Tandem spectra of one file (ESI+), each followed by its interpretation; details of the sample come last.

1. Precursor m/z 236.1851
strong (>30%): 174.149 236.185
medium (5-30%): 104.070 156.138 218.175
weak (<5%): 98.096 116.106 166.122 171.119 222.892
Ion C11H26NO4+, likely [M+H]+ of C11H25NO4; structure open. RT 2.9 min.
Annotated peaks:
  m/z 236.185 C11H26NO4+ precursor
  m/z 218.175 C11H24NO3+ (loss of H2O)
  m/z 174.149 C9H20NO2+ (loss of C2H6O2)
  m/z 156.138 C9H18NO+ (loss of C2H8O3)
  m/z 104.070 C4H10NO2+
Candidates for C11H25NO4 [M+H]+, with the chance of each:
  CC(O)CN(CC(C)O)CC(C)OCCO 38%
  not listed 62%

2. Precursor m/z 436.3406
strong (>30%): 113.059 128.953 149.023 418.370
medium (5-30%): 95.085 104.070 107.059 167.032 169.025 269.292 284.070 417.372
Ion formula C26H46NO4+; adduct and structure open. Likely class: Benzene and substituted derivatives. RT 11.6 min.
Annotated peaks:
  m/z 149.023 C8H5O3+
  m/z 113.059 C6H9O2+
  m/z 95.085 C7H11+

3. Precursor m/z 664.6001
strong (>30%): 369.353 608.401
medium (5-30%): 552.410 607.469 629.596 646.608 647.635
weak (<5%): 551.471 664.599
Level 3: CE 18:3 | C45H74O2 | [M+NH4]+. The chain is known only by its carbons and double bonds. RT 27.9 min.

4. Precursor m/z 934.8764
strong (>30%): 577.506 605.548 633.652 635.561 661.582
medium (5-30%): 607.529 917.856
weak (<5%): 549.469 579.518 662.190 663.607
Ion formula C59H116NO6+; adduct and structure open. Likely class: Glycerolipids. RT 29.4 min.
Annotated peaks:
  m/z 635.561 C40H75O5+
  m/z 633.652 C43H85O2+
  m/z 607.529 C38H71O5+
  m/z 605.548 C39H73O4+
  m/z 577.506 C36H67NO4+•

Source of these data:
Organism or sample type: Homo sapiens
MS platform: LTQ Velos ETD
Preparation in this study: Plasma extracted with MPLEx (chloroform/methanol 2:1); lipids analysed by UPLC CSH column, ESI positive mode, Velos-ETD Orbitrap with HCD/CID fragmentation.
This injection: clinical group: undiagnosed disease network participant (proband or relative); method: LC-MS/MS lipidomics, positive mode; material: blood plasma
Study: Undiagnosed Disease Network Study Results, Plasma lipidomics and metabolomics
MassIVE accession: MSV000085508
